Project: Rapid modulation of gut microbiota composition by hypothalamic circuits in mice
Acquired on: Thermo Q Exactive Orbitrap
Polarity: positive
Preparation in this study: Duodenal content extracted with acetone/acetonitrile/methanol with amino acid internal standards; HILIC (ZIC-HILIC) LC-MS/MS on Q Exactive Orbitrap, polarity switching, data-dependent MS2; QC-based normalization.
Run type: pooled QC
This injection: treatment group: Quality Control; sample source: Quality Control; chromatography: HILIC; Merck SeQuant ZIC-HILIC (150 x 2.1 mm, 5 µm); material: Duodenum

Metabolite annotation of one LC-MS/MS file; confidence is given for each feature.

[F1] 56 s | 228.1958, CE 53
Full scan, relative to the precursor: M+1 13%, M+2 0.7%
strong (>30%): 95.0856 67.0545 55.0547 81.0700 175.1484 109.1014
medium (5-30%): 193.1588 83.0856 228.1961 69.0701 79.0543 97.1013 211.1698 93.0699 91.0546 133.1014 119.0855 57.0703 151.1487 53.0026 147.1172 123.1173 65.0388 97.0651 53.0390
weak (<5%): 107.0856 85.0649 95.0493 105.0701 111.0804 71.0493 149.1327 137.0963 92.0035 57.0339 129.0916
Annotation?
Composition C13H26NO2+; not identified further.
Peaks: 228.1961: C13H26NO2+ (precursor); 211.1698: C13H23O2+ loss of NH3; 193.1588: C13H21O+ loss of H2O + NH3; 175.1484: C13H19+ loss of 2 H2O + NH3; 151.1487: C11H19+ loss of C2H7NO2; 147.1172: C11H15+ loss of C2H11NO2; 133.1014: C10H13+ loss of C3H13NO2; 123.1173: C9H15+ loss of C4H11NO2; 119.0855: C9H11+ loss of C4H15NO2; 111.0804: C7H11O+ loss of C6H15NO; 109.1014: C8H13+ loss of C5H13NO2; 107.0856: C8H11+ loss of C5H15NO2; 105.0701: C8H9+ loss of C5H17NO2; 97.1013: C7H13+ loss of C6H13NO2; 97.0651: C6H9O+ loss of C7H17NO; 95.0856: C7H11+ loss of C6H15NO2; 95.0493: C6H7O+ loss of C7H19NO; 93.0699: C7H9+ loss of C6H17NO2; 91.0546: C7H7+ loss of C6H19NO2; 85.0649: C5H9O+ loss of C8H17NO; 83.0856: C6H11+ loss of C7H15NO2; 81.0700: C6H9+ loss of C7H17NO2; 79.0543: C6H7+ loss of C7H19NO2; 69.0701: C5H9+ loss of C8H17NO2; 67.0545: C5H7+ loss of C8H19NO2; 65.0388: C5H5+ loss of C8H21NO2; 57.0703: C4H9+ loss of C9H17NO2; 55.0547: C4H7+ loss of C9H19NO2; 53.0390: C4H5+ loss of C9H21NO2; 53.0026: C3HO+ loss of C10H25NO

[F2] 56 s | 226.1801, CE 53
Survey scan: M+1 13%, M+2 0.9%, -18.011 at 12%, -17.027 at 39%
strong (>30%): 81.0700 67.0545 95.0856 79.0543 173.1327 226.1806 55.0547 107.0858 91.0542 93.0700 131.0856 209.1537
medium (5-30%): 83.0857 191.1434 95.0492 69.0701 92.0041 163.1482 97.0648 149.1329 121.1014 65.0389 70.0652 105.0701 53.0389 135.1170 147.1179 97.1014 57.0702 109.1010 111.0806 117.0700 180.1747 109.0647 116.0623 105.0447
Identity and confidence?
Composition C13H24NO2+; not identified further.
Peaks: 226.1806: C13H24NO2+ (precursor); 209.1537: C13H21O2+ loss of NH3; 191.1434: C13H19O+ loss of H2O + NH3; 180.1747: C12H22N+ loss of CH2O2; 173.1327: C13H17+ loss of 2 H2O + NH3; 163.1482: C12H19+ loss of CH5NO2; 149.1329: C11H17+ loss of C2H7NO2; 147.1179: C11H15+ loss of C2H9NO2; 135.1170: C10H15+ loss of C3H9NO2; 131.0856: C10H11+ loss of C3H13NO2; 121.1014: C9H13+ loss of C4H11NO2; 117.0700: C9H9+ loss of C4H15NO2; 111.0806: C7H11O+ loss of C6H13NO; 109.1010: C8H13+ loss of C5H11NO2; 109.0647: C7H9O+ loss of C6H15NO; 107.0858: C8H11+ loss of C5H13NO2; 105.0701: C8H9+ loss of C5H15NO2; 97.1014: C7H13+ loss of C6H11NO2; 97.0648: C6H9O+ loss of C7H15NO; 95.0856: C7H11+ loss of C6H13NO2; 95.0492: C6H7O+ loss of C7H17NO; 93.0700: C7H9+ loss of C6H15NO2; 91.0542: C7H7+ loss of C6H17NO2; 83.0857: C6H11+ loss of C7H13NO2; 81.0700: C6H9+ loss of C7H15NO2; 79.0543: C6H7+ loss of C7H17NO2; 70.0652: C4H8N+ loss of C9H16O2; 69.0701: C5H9+ loss of C8H15NO2; 67.0545: C5H7+ loss of C8H17NO2; 65.0389: C5H5+ loss of C8H19NO2; 57.0702: C4H9+ loss of C9H15NO2; 55.0547: C4H7+ loss of C9H17NO2; 53.0389: C4H5+ loss of C9H19NO2

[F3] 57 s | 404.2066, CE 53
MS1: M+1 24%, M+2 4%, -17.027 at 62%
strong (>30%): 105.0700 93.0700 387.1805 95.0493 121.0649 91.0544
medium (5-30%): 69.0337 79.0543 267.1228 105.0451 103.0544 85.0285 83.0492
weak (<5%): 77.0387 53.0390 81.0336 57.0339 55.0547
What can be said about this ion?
Likely formula C22H26O6 ([M+NH4]+, ion C22H30NO6+).
Possible structures for C22H26O6 [M+NH4]+ (probability): 47% Cc1ccc(C2OC3COC(c4ccc(C)cc4)OC3C(C(O)CO)O2)cc1; 6% Cc1cccc(C2OC3COC(c4cccc(C)c4)OC3C(C(O)CO)O2)c1; 5% Cc1ccccc1C1OC2COC(c3ccccc3C)OC2C(C(O)CO)O1; 4% Cc1ccc(C2OCC(C3OC(c4ccc(C)cc4)OC3C(O)CO)O2)cc1; 38% none of these
Peaks: 387.1805: C22H27O6+ loss of NH3; 267.1228: C14H19O5+ loss of C8H11NO; 121.0649: C8H9O+; 105.0700: C8H9+; 103.0544: C8H7+; 95.0493: C6H7O+; 93.0700: C7H9+; 91.0544: C7H7+; 85.0285: C4H5O2+; 83.0492: C5H7O+; 79.0543: C6H7+; 77.0387: C6H5+; 69.0337: C4H5O+; 53.0390: C4H5+

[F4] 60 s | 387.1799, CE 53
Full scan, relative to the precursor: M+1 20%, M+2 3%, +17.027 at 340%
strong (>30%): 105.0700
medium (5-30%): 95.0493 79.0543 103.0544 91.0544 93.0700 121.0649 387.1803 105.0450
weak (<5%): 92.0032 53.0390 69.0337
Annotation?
Likely formula C22H26O6 ([M+H]+, ion C22H27O6+).
Possible structures for C22H26O6 [M+H]+ (probability): 46% Cc1ccc(C2OC3COC(c4ccc(C)cc4)OC3C(C(O)CO)O2)cc1; 5% Cc1ccccc1C1(C)OC2COC(c3ccccc3)OC2C(C(O)CO)O1; 4% Cc1ccc(C2OCC(C3OC(c4ccc(C)cc4)OC3C(O)CO)O2)cc1; 3% Cc1ccc(C2OCC(C(O)C(O)C3COC(c4ccc(C)cc4)O3)O2)cc1; 3% Cc1ccc(COC2OC3COC(c4ccc(C)cc4)OC3C(O)C2O)cc1; 39% none of these
Peaks: 387.1803: C22H27O6+ (precursor); 121.0649: C8H9O+; 105.0700: C8H9+; 103.0544: C8H7+; 95.0493: C6H7O+; 93.0700: C7H9+; 91.0544: C7H7+; 79.0543: C6H7+; 69.0337: C4H5O+; 53.0390: C4H5+

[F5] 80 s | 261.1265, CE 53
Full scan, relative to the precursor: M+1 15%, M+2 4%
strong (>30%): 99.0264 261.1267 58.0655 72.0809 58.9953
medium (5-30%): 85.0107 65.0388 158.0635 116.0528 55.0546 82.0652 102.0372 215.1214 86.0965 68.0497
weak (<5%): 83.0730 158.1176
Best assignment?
Likely formula C11H20N2O3S ([M+H]+, ion C11H21N2O3S+). Likely class: Carboxylic acids and derivatives.
Possible structures for C11H20N2O3S [M+H]+ (probability): 19% CC(C)C(NC(=O)C1CSC(C)(C)N1)C(=O)O (in silico); 81% none of these
Peaks: 261.1267: C11H21N2O3S+ (precursor); 215.1214: C10H19N2OS+ loss of CH2O2; 158.0635: C7H12NOS+ loss of C4H9NO2; 116.0528: C5H10NS+ loss of C6H11NO3; 102.0372: C4H8NS+ loss of C7H13NO3; 99.0264: C5H7S+ loss of C6H14N2O3; 86.0965: C5H12N+ loss of C6H9NO3S; 85.0107: C4H5S+ loss of C7H16N2O3; 82.0652: C5H8N+ loss of C6H13NO3S; 72.0809: C4H10N+ loss of C7H11NO3S; 68.0497: C4H6N+ loss of C7H15NO3S; 65.0388: C5H5+ loss of C6H16N2O3S; 58.9953: C2H3S+; 58.0655: C3H8N+; 55.0546: C4H7+

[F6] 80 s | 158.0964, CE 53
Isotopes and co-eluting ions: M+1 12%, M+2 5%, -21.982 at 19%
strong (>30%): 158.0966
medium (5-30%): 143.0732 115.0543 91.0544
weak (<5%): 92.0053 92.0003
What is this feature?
Likely formula C11H11N ([M+H]+, ion C11H12N+).
Possible structures for C11H11N [M+H]+ (probability): 14% 2,6-Dimethylquinoline, Cc1ccc2nc(C)ccc2c1; 8% 2,4-dimethylquinoline, Cc1cc(C)c2ccccc2n1; 6% 2,7-dimethylquinoline, Cc1ccc2ccc(C)nc2c1; 5% 2,8-dimethylquinoline, Cc1ccc2cccc(C)c2n1; 67% none of these
Peaks: 158.0966: C11H12N+ (precursor); 143.0732: C10H9N+•; 115.0543: C9H7+ loss of C2H5N; 91.0544: C7H7+ loss of C4H5N

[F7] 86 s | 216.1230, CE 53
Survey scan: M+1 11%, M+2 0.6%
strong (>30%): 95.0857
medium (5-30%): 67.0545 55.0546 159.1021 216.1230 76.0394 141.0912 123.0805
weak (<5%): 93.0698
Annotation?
Level 3: related to *N=CC(=O)O with * = one 8:1 acyl chain, with +H2O (+18.0106 Da). That gives C10H18NO4+. Likely change: water added: a hydrated form, or a less dehydrated ion of the same compound. The formula is firmer than the structure.
Peaks: 216.1230: C10H18NO4+ (precursor); 141.0912: C8H13O2+ loss of C2H5NO2; 123.0805: C8H11O+ loss of C2H7NO3; 95.0857: C7H11+ loss of C3H7NO4; 93.0698: C7H9+ loss of C3H9NO4; 76.0394: C2H6NO2+ loss of C8H12O2; 67.0545: C5H7+ loss of C5H11NO4; 55.0546: C4H7+ loss of C6H11NO4

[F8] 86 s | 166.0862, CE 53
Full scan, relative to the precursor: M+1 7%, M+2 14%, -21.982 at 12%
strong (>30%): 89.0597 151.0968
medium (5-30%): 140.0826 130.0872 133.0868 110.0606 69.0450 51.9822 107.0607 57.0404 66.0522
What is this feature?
Composition C9H12NO2+; not identified further.
Peaks: 110.0606: C6H8NO+ loss of C3H4O

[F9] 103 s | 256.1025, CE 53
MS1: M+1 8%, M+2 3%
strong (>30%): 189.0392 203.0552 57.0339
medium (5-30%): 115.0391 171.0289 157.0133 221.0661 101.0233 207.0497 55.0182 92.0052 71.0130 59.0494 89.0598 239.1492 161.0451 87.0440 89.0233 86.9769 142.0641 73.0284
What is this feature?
Likely formula C8H14O8 ([M+NH4]+, ion C8H18NO8+).
Possible structures for C8H14O8 [M+NH4]+ (probability): 7% mucic acid dimethyl ester, COC(=O)C(O)C(O)C(O)C(O)C(=O)OC; 3% COC1(O)C(O)C(O)OC1(CO)OC(C)=O; 90% none of these
Peaks: 221.0661: C8H13O7+ loss of H2O + NH3; 207.0497: C7H11O7+ loss of CH7NO; 203.0552: C8H11O6+ loss of 2 H2O + NH3; 189.0392: C7H9O6+ loss of CH9NO2; 171.0289: C7H7O5+ loss of CH11NO3; 161.0451: C6H9O5+ loss of C2H9NO3; 157.0133: C6H5O5+ loss of C2H13NO3; 115.0391: C5H7O3+ loss of C3H11NO5; 101.0233: C4H5O3+ loss of C4H13NO5; 89.0598: C4H9O2+ loss of C4H9NO6; 89.0233: C3H5O3+ loss of C5H13NO5; 87.0440: C4H7O2+ loss of C4H11NO6; 73.0284: C3H5O2+ loss of C5H13NO6; 71.0130: C3H3O2+ loss of C5H15NO6; 59.0494: C3H7O+ loss of C5H11NO7; 57.0339: C3H5O+ loss of C5H13NO7; 55.0182: C3H3O+

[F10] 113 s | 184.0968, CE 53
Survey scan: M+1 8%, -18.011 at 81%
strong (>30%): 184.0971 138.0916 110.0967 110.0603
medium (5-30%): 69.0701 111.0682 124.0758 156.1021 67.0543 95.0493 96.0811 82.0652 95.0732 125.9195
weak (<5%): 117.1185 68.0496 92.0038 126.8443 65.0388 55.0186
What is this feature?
Composition C9H14NO3+; not identified further.
Peaks: 184.0971: C9H14NO3+ (precursor); 156.1021: C8H14NO2+ loss of CO; 138.0916: C8H12NO+ loss of CH2O2; 124.0758: C7H10NO+ loss of C2H4O2; 110.0967: C7H12N+ loss of C2H2O3; 110.0603: C6H8NO+ loss of C3H6O2; 96.0811: C6H10N+ loss of C3H4O3; 95.0493: C6H7O+ loss of C3H7NO2; 82.0652: C5H8N+ loss of C4H6O3; 69.0701: C5H9+ loss of C4H5NO3; 68.0496: C4H6N+ loss of C5H8O3; 67.0543: C5H7+ loss of C4H7NO3; 65.0388: C5H5+ loss of C4H9NO3; 55.0186: C3H3O+ loss of C6H11NO2

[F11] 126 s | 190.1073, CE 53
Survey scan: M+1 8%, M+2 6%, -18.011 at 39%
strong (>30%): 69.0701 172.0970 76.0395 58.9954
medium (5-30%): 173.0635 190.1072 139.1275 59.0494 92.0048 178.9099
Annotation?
Composition C8H16NO4+; not identified further. Likely class: Carboxylic acids and derivatives.
Peaks: 190.1072: C8H16NO4+ (precursor); 172.0970: C8H14NO3+ loss of H2O; 76.0395: C2H6NO2+ loss of C6H10O2; 69.0701: C5H9+ loss of C3H7NO4; 59.0494: C3H7O+ loss of C5H9NO3

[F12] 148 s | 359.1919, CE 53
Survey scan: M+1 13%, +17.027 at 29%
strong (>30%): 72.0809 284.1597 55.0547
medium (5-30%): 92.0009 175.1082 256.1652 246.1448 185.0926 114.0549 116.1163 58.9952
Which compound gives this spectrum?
Likely formula C15H26N4O6 ([M+H]+, ion C15H27N4O6+). Likely class: Polypeptides.
Possible structures for C15H26N4O6 [M+H]+ (probability): 20% CC(=O)NC(C)C(=O)NC(C)C(=O)NC(C(=O)NCC(=O)O)C(C)C (in silico); 80% none of these
Peaks: 256.1652: C12H22N3O3+ loss of C3H5NO3; 246.1448: C10H20N3O4+ loss of C5H7NO2; 185.0926: C8H13N2O3+ loss of C7H14N2O3; 175.1082: C7H15N2O3+ loss of C8H12N2O3; 114.0549: C5H8NO2+; 92.0009: C4N2O+•; 72.0809: C4H10N+; 55.0547: C4H7+

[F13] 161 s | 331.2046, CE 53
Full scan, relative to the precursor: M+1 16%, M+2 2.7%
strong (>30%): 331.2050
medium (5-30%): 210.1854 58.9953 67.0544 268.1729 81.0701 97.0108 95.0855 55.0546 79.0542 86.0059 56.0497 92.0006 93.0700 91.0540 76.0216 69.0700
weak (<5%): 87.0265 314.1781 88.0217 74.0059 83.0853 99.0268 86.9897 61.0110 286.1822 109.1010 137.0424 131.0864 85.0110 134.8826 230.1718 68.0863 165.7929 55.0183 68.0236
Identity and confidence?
Likely formula C16H30N2O3S ([M+H]+, ion C16H31N2O3S+).
Peaks: 331.2050: C16H31N2O3S+ (precursor); 314.1781: C16H28NO3S+ loss of NH3; 268.1729: C15H26NOS+ loss of CH5NO2; 210.1854: C13H24NO+ loss of C3H7NO2S; 137.0424: C8H9S+ loss of C8H22N2O3; 131.0864: C10H11+; 109.1010: C8H13+; 99.0268: C5H7S+; 97.0108: C5H5S+; 95.0855: C7H11+; 93.0700: C7H9+; 92.0006: C4N2O+•; 91.0540: C7H7+; 88.0217: C3H6NS+; 87.0265: C4H7S+; 86.9897: C3H3OS+; 86.0059: C3H4NS+; 85.0110: C4H5S+; 83.0853: C6H11+; 81.0701: C6H9+; 79.0542: C6H7+; 76.0216: C2H6NS+; 74.0059: C2H4NS+; 69.0700: C5H9+; 67.0544: C5H7+; 61.0110: C2H5S+; 58.9953: C2H3S+; 56.0497: C3H6N+; 55.0546: C4H7+; 55.0183: C3H3O+

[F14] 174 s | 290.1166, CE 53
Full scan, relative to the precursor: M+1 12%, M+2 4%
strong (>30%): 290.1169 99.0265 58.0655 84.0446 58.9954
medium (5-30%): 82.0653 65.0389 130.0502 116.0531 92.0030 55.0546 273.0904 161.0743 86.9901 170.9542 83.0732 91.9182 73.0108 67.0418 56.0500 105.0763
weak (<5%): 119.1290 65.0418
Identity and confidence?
Best formula C11H19N3O4S as [M+H]+; not identified further.
Peaks: 290.1169: C11H20N3O4S+ (precursor); 273.0904: C11H17N2O4S+ loss of NH3; 161.0743: C6H13N2OS+ loss of C5H7NO3; 130.0502: C5H8NO3+ loss of C6H12N2OS; 116.0531: C5H10NS+ loss of C6H10N2O4; 99.0265: C5H7S+ loss of C6H13N3O4; 86.9901: C3H3OS+; 84.0446: C4H6NO+; 82.0653: C5H8N+; 73.0108: C3H5S+; 65.0389: C5H5+; 58.9954: C2H3S+; 58.0655: C3H8N+; 56.0500: C3H6N+; 55.0546: C4H7+

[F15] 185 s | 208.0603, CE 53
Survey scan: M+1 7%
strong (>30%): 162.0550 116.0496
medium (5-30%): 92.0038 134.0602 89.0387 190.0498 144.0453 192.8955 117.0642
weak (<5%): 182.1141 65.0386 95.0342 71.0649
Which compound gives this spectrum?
Likely formula C10H9NO4 ([M+H]+, ion C10H10NO4+). Likely class: Indoles and derivatives.
Possible structures for C10H9NO4 [M+H]+ (probability): 14% 2-(7-hydroxy-2-oxo-1,3-dihydroindol-3-yl)acetic acid, O=C(O)CC1C(=O)Nc2c(O)cccc21; 5% 2-(6-hydroxy-2-oxo-1,3-dihydroindol-3-yl)acetic acid, O=C(O)CC1C(=O)Nc2cc(O)ccc21; 3% 2-(5-hydroxy-2-oxo-1,3-dihydroindol-3-yl)acetic acid, O=C(O)CC1C(=O)Nc2ccc(O)cc21 (in silico); 78% none of these
Peaks: 190.0498: C10H8NO3+ loss of H2O; 162.0550: C9H8NO2+ loss of CH2O2; 144.0453: C9H6NO+ loss of CH2O2 + H2O; 134.0602: C8H8NO+ loss of C2H2O3; 116.0496: C8H6N+ loss of C2H4O4; 89.0387: C7H5+ loss of C3H5NO4; 65.0386: C5H5+ loss of C5H5NO4

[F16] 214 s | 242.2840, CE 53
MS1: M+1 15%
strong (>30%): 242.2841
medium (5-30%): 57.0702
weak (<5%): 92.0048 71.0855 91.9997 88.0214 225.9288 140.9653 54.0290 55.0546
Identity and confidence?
Composition C16H36N+; not identified further. Likely class: Organonitrogen compounds.
Peaks: 242.2841: C16H36N+ (precursor); 71.0855: C5H11+ loss of C11H25N; 57.0702: C4H9+ loss of C12H27N; 55.0546: C4H7+ loss of C12H29N

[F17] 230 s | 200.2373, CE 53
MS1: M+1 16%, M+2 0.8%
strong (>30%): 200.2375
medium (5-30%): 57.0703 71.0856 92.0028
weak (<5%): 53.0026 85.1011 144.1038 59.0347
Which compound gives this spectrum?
Composition C13H30N+; not identified further. Likely class: Organonitrogen compounds.
Peaks: 200.2375: C13H30N+ (precursor); 85.1011: C6H13+ loss of C7H17N; 71.0856: C5H11+ loss of C8H19N; 57.0703: C4H9+ loss of C9H21N

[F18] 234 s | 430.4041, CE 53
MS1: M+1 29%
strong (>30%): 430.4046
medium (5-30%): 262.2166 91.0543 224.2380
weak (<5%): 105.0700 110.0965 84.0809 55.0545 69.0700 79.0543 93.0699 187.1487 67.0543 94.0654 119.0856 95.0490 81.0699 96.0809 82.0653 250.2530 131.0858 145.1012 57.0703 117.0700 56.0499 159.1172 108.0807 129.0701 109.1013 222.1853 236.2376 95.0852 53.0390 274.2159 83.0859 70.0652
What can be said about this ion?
C29H52NO+ fits the precursor and fragments; [M+H]+ of C29H51NO. Structure not assigned.
Peaks: 430.4046: C29H52NO+ (precursor); 262.2166: C17H28NO+ loss of C12H24; 250.2530: C17H32N+ loss of C12H20O; 236.2376: C16H30N+ loss of C13H22O; 224.2380: C15H30N+; 222.1853: C14H24NO+; 187.1487: C14H19+; 159.1172: C12H15+; 145.1012: C11H13+; 131.0858: C10H11+; 129.0701: C10H9+; 119.0856: C9H11+; 117.0700: C9H9+; 110.0965: C7H12N+; 109.1013: C8H13+; 108.0807: C7H10N+; 105.0700: C8H9+; 96.0809: C6H10N+; 95.0852: C7H11+; 95.0490: C6H7O+; 94.0654: C6H8N+; 93.0699: C7H9+; 91.0543: C7H7+; 84.0809: C5H10N+; 83.0859: C6H11+; 82.0653: C5H8N+; 81.0699: C6H9+; 79.0543: C6H7+; 70.0652: C4H8N+; 69.0700: C5H9+; 67.0543: C5H7+; 57.0703: C4H9+; 56.0499: C3H6N+; 55.0545: C4H7+; 53.0390: C4H5+
